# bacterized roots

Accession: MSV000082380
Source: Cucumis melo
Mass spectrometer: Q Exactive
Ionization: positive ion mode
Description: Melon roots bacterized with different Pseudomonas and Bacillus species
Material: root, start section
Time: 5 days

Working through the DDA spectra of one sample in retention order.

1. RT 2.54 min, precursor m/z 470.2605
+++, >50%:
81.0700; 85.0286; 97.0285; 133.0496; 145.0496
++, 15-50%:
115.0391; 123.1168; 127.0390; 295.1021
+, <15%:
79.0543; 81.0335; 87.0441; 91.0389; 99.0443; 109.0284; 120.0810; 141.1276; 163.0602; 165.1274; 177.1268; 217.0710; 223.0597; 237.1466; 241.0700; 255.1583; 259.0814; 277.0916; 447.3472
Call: Likely formula C20H36O11 ([M+NH4]+, ion C20H40NO11+). Confidence 0.95.
Annotated peaks: 81.0700 C6H9+ | 85.0286 C4H5O2+ | 97.0285 C5H5O2+ | 99.0443 C5H7O2+ | 109.0284 C6H5O2+ | 115.0391 C5H7O3+ | 123.1168 C9H15+ | 127.0390 C6H7O3+ | 133.0496 C5H9O4+ | 145.0496 C6H9O4+ | 163.0602 C6H11O5+ | 223.0597 C11H11O5+ | 241.0700 C11H13O6+ | 295.1021 C11H19O9+

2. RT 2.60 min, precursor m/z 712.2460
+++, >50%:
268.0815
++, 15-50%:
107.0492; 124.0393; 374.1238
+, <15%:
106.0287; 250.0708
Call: Level 4: C32H42NO17+.
Annotated peaks: 107.0492 C7H7O+ | 250.0708 C12H12NO5+ | 268.0815 C12H14NO6+ | 374.1238 C19H20NO7+

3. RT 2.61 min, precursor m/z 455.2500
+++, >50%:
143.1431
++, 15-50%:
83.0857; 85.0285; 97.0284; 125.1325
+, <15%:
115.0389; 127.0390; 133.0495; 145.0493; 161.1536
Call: Composition C20H39O11+; not identified further. Class: Fatty Acyls. Confidence 0.94.
Annotated peaks: 83.0857 C6H11+ | 85.0285 C4H5O2+ | 97.0284 C5H5O2+ | 115.0389 C5H7O3+ | 125.1325 C9H17+ | 127.0390 C6H7O3+ | 133.0495 C5H9O4+ | 143.1431 C9H19O+ | 145.0493 C6H9O4+ | 161.1536 C9H21O2+

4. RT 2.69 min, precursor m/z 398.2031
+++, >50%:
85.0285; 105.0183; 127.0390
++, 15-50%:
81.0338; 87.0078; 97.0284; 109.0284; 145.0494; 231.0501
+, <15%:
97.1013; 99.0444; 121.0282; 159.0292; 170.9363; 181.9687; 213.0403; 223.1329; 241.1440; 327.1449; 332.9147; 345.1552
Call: Likely formula C16H28O10 ([M+NH4]+, ion C16H32NO10+). Confidence 0.98.
Annotated peaks: 81.0338 C5H5O+ | 85.0285 C4H5O2+ | 87.0078 C3H3O3+ | 97.0284 C5H5O2+ | 97.1013 C7H13+ | 99.0444 C5H7O2+ | 105.0183 C3H5O4+ | 109.0284 C6H5O2+ | 127.0390 C6H7O3+ | 145.0494 C6H9O4+ | 159.0292 C6H7O5+ | 213.0403 C9H9O6+ | 345.1552 C16H25O8+ (2 H2O + NH3 lost)

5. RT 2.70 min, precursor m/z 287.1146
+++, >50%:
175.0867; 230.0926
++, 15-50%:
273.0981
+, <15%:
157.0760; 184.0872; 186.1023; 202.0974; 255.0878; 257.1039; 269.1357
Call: Likely formula C14H14N4O3 ([M+H]+, ion C14H15N4O3+). Class: Pteridines and derivatives. Confidence 0.96.
Candidates for C14H14N4O3 [M+H]+, with the chance of each: 10-(methoxymethyl)-7,8-dimethylbenzo[g]pteridine-2,4-dione, COCn1c2nc(=O)[nH]c(=O)c-2nc2cc(C)c(C)cc21 (32%) | 10-(2-hydroxyethyl)-7,8-dimethylbenzo[g]pteridine-2,4-dione, Cc1cc2nc3c(=O)[nH]c(=O)nc-3n(CCO)c2cc1C (8%) | COCn1c(=O)nc(O)c2nc3cc(C)c(C)cc3nc21 (in silico) (4%) | Cc1cc2c(cc1C)[n+]([O-])c1c(=O)n(C)c(=O)nc-1n2C (3%) | none of these (53%)
Annotated peaks: 157.0760 C10H9N2+ | 175.0867 C10H11N2O+ | 184.0872 C11H10N3+ | 186.1023 C11H12N3+ | 202.0974 C11H12N3O+ (C3H3NO2 lost) | 230.0926 C12H12N3O2+ (C2H3NO lost) | 255.0878 C13H11N4O2+ (CH4O lost) | 257.1039 C13H13N4O2+ (CH2O lost) | 273.0981 C13H13N4O3+ (CH2 lost)

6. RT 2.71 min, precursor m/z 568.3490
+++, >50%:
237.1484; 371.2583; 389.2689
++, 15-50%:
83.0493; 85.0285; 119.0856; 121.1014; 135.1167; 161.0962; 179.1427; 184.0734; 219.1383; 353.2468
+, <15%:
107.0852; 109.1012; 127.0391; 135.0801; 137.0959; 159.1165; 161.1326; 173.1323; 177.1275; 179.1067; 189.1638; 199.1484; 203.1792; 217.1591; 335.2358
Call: Likely formula C30H46O9 ([M+NH4]+, ion C30H50NO9+). Confidence 0.95.
Annotated peaks: 83.0493 C5H7O+ | 85.0285 C4H5O2+ | 107.0852 C8H11+ | 109.1012 C8H13+ | 119.0856 C9H11+ | 121.1014 C9H13+ | 127.0391 C6H7O3+ | 135.0801 C9H11O+ | 135.1167 C10H15+ | 137.0959 C9H13O+ | 159.1165 C12H15+ | 161.0962 C11H13O+ | 161.1326 C12H17+ | 173.1323 C13H17+ | 177.1275 C12H17O+ | 179.1067 C11H15O2+ | 179.1427 C12H19O+ | 184.0734 C9H12O4+• | 189.1638 C14H21+ | 199.1484 C15H19+ | 203.1792 C15H23+ | 217.1591 C15H21O+ | 219.1383 C14H19O2+ | 237.1484 C14H21O3+ | 371.2583 C24H35O3+ | 389.2689 C24H37O4+

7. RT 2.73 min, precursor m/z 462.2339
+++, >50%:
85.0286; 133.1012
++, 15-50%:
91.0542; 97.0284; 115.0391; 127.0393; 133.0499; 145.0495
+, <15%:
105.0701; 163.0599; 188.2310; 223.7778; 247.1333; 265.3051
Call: Likely formula C21H32O10 ([M+NH4]+, ion C21H36NO10+). Class: Prenol lipids. Confidence 0.97.
Candidates for C21H32O10 [M+NH4]+, with the chance of each: CC(C)c1ccc(COC2OC(COC3OCC(O)(CO)C3O)C(O)C(O)C2O)cc1 (in silico) (15%) | CC(C)c1ccc(COC2OC(COC3OCC(O)C(O)C3O)C(O)C(O)C2O)cc1 (11%) | none of these (74%)
Annotated peaks: 85.0286 C4H5O2+ | 91.0542 C7H7+ | 97.0284 C5H5O2+ | 105.0701 C8H9+ | 115.0391 C5H7O3+ | 127.0393 C6H7O3+ | 133.0499 C5H9O4+ | 133.1012 C10H13+ | 145.0495 C6H9O4+ | 163.0599 C6H11O5+ | 247.1333 C15H19O3+

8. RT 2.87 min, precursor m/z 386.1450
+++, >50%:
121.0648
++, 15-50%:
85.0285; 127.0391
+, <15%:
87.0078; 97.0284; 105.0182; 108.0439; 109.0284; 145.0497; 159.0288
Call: Likely formula C17H20O9 ([M+NH4]+, ion C17H24NO9+). Confidence 0.97.
Candidates for C17H20O9 [M+NH4]+, with the chance of each: C=Cc1ccc(OC2OC(COC(=O)CC(=O)O)C(O)C(O)C2O)cc1 (in silico) (22%) | none of these (78%)
Annotated peaks: 85.0285 C4H5O2+ | 87.0078 C3H3O3+ | 97.0284 C5H5O2+ | 105.0182 C3H5O4+ | 109.0284 C6H5O2+ | 121.0648 C8H9O+ | 127.0391 C6H7O3+ | 145.0497 C6H9O4+ | 159.0288 C6H7O5+

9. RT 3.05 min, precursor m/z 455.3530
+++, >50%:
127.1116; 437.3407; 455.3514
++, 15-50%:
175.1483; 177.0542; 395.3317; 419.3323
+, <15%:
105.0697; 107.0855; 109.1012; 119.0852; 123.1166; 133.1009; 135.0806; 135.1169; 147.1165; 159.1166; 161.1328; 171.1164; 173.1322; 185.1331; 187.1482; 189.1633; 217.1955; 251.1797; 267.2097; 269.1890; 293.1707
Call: Composition C30H47O3+; not identified further. Confidence 1.00.
Annotated peaks: 105.0697 C8H9+ | 107.0855 C8H11+ | 109.1012 C8H13+ | 119.0852 C9H11+ | 123.1166 C9H15+ | 127.1116 C8H15O+ | 133.1009 C10H13+ | 135.0806 C9H11O+ | 135.1169 C10H15+ | 147.1165 C11H15+ | 159.1166 C12H15+ | 161.1328 C12H17+ | 171.1164 C13H15+ | 173.1322 C13H17+ | 175.1483 C13H19+ | 177.0542 C10H9O3+ | 185.1331 C14H17+ | 187.1482 C14H19+ | 189.1633 C14H21+ | 217.1955 C16H25+ | 251.1797 C19H23+ | 267.2097 C20H27+ | 269.1890 C19H25O+ | 395.3317 C28H43O+ (C2H4O2 lost) | 419.3323 C30H43O+ (2 H2O lost) | 437.3407 C30H45O2+ (H2O lost) | 455.3514 precursor

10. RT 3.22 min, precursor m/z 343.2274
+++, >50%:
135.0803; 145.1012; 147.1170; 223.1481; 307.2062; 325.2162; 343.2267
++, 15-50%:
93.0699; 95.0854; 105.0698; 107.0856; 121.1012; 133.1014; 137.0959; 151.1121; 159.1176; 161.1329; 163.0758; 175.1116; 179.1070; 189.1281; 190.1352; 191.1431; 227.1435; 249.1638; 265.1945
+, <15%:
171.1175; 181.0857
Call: Composition C22H31O3+; not identified further. Possibly formed in the source. Confidence 1.00.
Annotated peaks: 93.0699 C7H9+ | 95.0854 C7H11+ | 105.0698 C8H9+ | 107.0856 C8H11+ | 121.1012 C9H13+ | 133.1014 C10H13+ | 135.0803 C9H11O+ | 137.0959 C9H13O+ | 145.1012 C11H13+ | 147.1170 C11H15+ | 151.1121 C10H15O+ | 159.1176 C12H15+ | 161.1329 C12H17+ | 163.0758 C10H11O2+ | 171.1175 C13H15+ | 175.1116 C12H15O+ | 179.1070 C11H15O2+ | 181.0857 C10H13O3+ | 189.1281 C13H17O+ | 190.1352 C13H18O+• | 191.1431 C13H19O+ | 223.1481 C17H19+ | 227.1435 C16H19O+ | 249.1638 C19H21+ (C3H10O3 lost) | 265.1945 C20H25+ (C2H6O3 lost) | 307.2062 C22H27O+ (2 H2O lost) | 325.2162 C22H29O2+ (H2O lost) | 343.2267 precursor

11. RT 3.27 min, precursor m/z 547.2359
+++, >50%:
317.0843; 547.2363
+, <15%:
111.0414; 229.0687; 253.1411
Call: Likely formula C23H40O13 ([M+Na]+, ion C23H40NaO13+). Another ion of the same compound would help confirm this. Confidence 0.92.
Annotated peaks: 229.0687 C8H14NaO6+ | 253.1411 C12H22NaO4+ | 317.0843 C11H18NaO9+ | 547.2363 precursor

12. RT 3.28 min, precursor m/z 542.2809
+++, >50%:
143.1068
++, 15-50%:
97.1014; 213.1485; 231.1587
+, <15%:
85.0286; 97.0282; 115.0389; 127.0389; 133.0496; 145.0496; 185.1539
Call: Likely formula C23H40O13 ([M+NH4]+, ion C23H44NO13+). Confidence 0.99.
Annotated peaks: 85.0286 C4H5O2+ | 97.0282 C5H5O2+ | 97.1014 C7H13+ | 115.0389 C5H7O3+ | 127.0389 C6H7O3+ | 143.1068 C8H15O2+ | 145.0496 C6H9O4+ | 213.1485 C12H21O3+ | 231.1587 C12H23O4+

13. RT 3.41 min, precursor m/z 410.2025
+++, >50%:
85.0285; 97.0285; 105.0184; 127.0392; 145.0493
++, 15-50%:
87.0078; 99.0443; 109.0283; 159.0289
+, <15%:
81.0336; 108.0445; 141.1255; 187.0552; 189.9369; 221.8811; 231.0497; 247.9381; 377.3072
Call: Likely formula C17H28O10 ([M+NH4]+, ion C17H32NO10+). Confidence 0.91.
Candidates for C17H28O10 [M+NH4]+, with the chance of each: CCCCCCCC(=O)OC1OC(COC(=O)CC(=O)O)C(O)C(O)C1O (in silico) (19%) | none of these (81%)
Annotated peaks: 81.0336 C5H5O+ | 85.0285 C4H5O2+ | 87.0078 C3H3O3+ | 97.0285 C5H5O2+ | 99.0443 C5H7O2+ | 105.0184 C3H5O4+ | 109.0283 C6H5O2+ | 127.0392 C6H7O3+ | 145.0493 C6H9O4+ | 159.0289 C6H7O5+

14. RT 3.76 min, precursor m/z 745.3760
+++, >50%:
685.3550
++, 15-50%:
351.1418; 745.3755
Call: Composition C38H58NaO13+; not identified further. Confidence 0.91.
Candidates for C38H58O13 [M+Na]+, with the chance of each: Arvenin II, CC(=O)OC(C)(C)CCC(=O)C(C)(O)C1C(O)CC2(C)C3CC=C4C(CC(OC5OC(CO)C(O)C(O)C5O)C(=O)C4(C)C)C3(C)C(=O)CC12C (18%) | none of these (82%)
Annotated peaks: 351.1418 C16H24NaO7+ | 685.3550 C36H54NaO11+ (C2H4O2 lost) | 745.3755 precursor

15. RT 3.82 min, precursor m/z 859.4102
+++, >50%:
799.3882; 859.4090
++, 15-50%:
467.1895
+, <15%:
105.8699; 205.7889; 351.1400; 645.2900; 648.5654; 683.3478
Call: Composition C43H64NaO16+; not identified further. Confidence 0.94.
Annotated peaks: 799.3882 C41H60NaO14+ (C2H4O2 lost) | 859.4090 precursor

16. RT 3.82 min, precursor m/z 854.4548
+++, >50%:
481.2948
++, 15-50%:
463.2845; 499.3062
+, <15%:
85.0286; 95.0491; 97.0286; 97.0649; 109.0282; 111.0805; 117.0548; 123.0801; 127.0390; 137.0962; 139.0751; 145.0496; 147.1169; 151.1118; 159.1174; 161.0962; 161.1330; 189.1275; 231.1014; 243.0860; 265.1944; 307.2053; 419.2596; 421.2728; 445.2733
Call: Likely formula C43H64O16 ([M+NH4]+, ion C43H68NO16+). Class: Steroids and steroid derivatives. Confidence 0.94.
Annotated peaks: 85.0286 C4H5O2+ | 95.0491 C6H7O+ | 97.0286 C5H5O2+ | 97.0649 C6H9O+ | 109.0282 C6H5O2+ | 111.0805 C7H11O+ | 127.0390 C6H7O3+ | 147.1169 C11H15+ | 161.0962 C11H13O+ | 161.1330 C12H17+ | 189.1275 C13H17O+ | 231.1014 C14H15O3+ | 243.0860 C11H15O6+ | 265.1944 C20H25+ | 421.2728 C28H37O3+ | 445.2733 C30H37O3+ | 463.2845 C30H39O4+ | 481.2948 C30H41O5+ | 499.3062 C30H43O6+

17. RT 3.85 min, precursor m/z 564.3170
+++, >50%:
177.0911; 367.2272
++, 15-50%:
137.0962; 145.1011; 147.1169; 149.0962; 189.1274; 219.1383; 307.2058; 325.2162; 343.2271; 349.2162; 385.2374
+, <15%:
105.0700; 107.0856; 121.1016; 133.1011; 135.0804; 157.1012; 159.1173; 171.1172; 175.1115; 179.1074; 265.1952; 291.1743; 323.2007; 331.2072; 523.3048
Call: Likely formula C30H42O9 ([M+NH4]+, ion C30H46NO9+). Confidence 0.92.
Annotated peaks: 107.0856 C8H11+ | 133.1011 C10H13+ | 135.0804 C9H11O+ | 137.0962 C9H13O+ | 145.1011 C11H13+ | 147.1169 C11H15+ | 149.0962 C10H13O+ | 157.1012 C12H13+ | 159.1173 C12H15+ | 171.1172 C13H15+ | 175.1115 C12H15O+ | 177.0911 C11H13O2+ | 179.1074 C11H15O2+ | 189.1274 C13H17O+ | 219.1383 C14H19O2+ | 291.1743 C21H23O+ | 307.2058 C22H27O+ | 323.2007 C22H27O2+ | 325.2162 C22H29O2+ | 343.2271 C22H31O3+ | 367.2272 C24H31O3+ | 385.2374 C24H33O4+

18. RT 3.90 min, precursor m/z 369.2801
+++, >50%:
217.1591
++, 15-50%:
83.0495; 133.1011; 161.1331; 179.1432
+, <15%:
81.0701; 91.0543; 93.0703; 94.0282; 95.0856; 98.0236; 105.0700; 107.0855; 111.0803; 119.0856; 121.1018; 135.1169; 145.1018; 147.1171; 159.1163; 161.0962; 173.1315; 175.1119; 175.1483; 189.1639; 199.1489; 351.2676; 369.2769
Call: Level 4: C25H37O2+.
Annotated peaks: 81.0701 C6H9+ | 83.0495 C5H7O+ | 93.0703 C7H9+ | 105.0700 C8H9+ | 107.0855 C8H11+ | 111.0803 C7H11O+ | 119.0856 C9H11+ | 121.1018 C9H13+ | 133.1011 C10H13+ | 135.1169 C10H15+ | 145.1018 C11H13+ | 147.1171 C11H15+ | 159.1163 C12H15+ | 161.1331 C12H17+ | 175.1119 C12H15O+ | 175.1483 C13H19+ | 179.1432 C12H19O+ | 189.1639 C14H21+ | 199.1489 C15H19+ | 217.1591 C15H21O+ | 351.2676 C25H35O+ (H2O lost) | 369.2769 precursor

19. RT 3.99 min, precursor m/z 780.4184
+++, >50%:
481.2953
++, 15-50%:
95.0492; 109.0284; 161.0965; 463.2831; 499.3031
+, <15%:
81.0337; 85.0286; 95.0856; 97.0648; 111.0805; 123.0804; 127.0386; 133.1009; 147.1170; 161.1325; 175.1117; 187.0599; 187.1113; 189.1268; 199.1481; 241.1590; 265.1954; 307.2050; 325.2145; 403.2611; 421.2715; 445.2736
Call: Likely formula C40H58O14 ([M+NH4]+, ion C40H62NO14+). Class: Steroids and steroid derivatives. Confidence 0.93.
Candidates for C40H58O14 [M+NH4]+, with the chance of each: CC(=O)OCC1OC(OC2CC3C(=CCC4C3(C)C(=O)CC3(C)C(C(C)(O)C(=O)C=CC(C)(C)OC(C)=O)C(O)CC43C)C(C)(C)C2=O)C(O)C(O)C1O (in silico) (19%) | none of these (81%)
Annotated peaks: 81.0337 C5H5O+ | 85.0286 C4H5O2+ | 95.0492 C6H7O+ | 95.0856 C7H11+ | 97.0648 C6H9O+ | 109.0284 C6H5O2+ | 111.0805 C7H11O+ | 123.0804 C8H11O+ | 127.0386 C6H7O3+ | 133.1009 C10H13+ | 147.1170 C11H15+ | 161.0965 C11H13O+ | 161.1325 C12H17+ | 175.1117 C12H15O+ | 187.0599 C8H11O5+ | 187.1113 C13H15O+ | 189.1268 C13H17O+ | 199.1481 C15H19+ | 241.1590 C17H21O+ | 265.1954 C20H25+ | 307.2050 C22H27O+ | 463.2831 C30H39O4+ | 481.2953 C30H41O5+ | 499.3031 C30H43O6+

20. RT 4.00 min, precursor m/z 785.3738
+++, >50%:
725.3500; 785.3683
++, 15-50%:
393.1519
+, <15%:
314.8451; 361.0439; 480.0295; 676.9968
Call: Likely formula C40H58O14 ([M+Na]+, ion C40H58NaO14+). Class: Steroids and steroid derivatives. Another ion of the same compound would help confirm this. Confidence 0.90.
Annotated peaks: 393.1519 C18H26NaO8+ | 725.3500 C38H54NaO12+ (C2H4O2 lost) | 785.3683 precursor

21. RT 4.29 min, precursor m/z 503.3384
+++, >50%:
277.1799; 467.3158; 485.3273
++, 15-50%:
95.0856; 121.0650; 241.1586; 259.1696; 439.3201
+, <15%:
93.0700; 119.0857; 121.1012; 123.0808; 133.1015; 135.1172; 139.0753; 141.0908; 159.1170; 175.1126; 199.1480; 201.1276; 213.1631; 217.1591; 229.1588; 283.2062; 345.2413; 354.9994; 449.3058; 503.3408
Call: Composition C30H47O6+; not identified further. Confidence 0.97.
Annotated peaks: 93.0700 C7H9+ | 95.0856 C7H11+ | 119.0857 C9H11+ | 121.0650 C8H9O+ | 121.1012 C9H13+ | 123.0808 C8H11O+ | 139.0753 C8H11O2+ | 175.1126 C12H15O+ | 199.1480 C15H19+ | 229.1588 C16H21O+ | 241.1586 C17H21O+ | 259.1696 C17H23O2+ | 277.1799 C17H25O3+ | 345.2413 C22H33O3+ | 439.3201 C29H43O3+ (CH2O2 + H2O lost) | 467.3158 C30H43O4+ (2 H2O lost) | 485.3273 C30H45O5+ (H2O lost) | 503.3408 precursor

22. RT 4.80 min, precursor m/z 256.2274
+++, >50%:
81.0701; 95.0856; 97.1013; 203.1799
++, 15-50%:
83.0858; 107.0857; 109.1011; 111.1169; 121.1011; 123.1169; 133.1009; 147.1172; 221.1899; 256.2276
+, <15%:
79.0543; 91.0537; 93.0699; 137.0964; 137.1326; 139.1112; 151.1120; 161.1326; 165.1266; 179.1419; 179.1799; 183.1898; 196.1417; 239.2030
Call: Composition C15H30NO2+; not identified further. Confidence 0.99.
Annotated peaks: 79.0543 C6H7+ | 81.0701 C6H9+ | 83.0858 C6H11+ | 91.0537 C7H7+ | 93.0699 C7H9+ | 95.0856 C7H11+ | 97.1013 C7H13+ | 107.0857 C8H11+ | 109.1011 C8H13+ | 111.1169 C8H15+ | 121.1011 C9H13+ | 123.1169 C9H15+ | 133.1009 C10H13+ | 137.0964 C9H13O+ | 137.1326 C10H17+ | 139.1112 C9H15O+ | 161.1326 C12H17+ (C3H13NO2 lost) | 179.1799 C13H23+ (C2H7NO2 lost) | 203.1799 C15H23+ (2 H2O + NH3 lost) | 221.1899 C15H25O+ (H2O + NH3 lost) | 256.2276 precursor
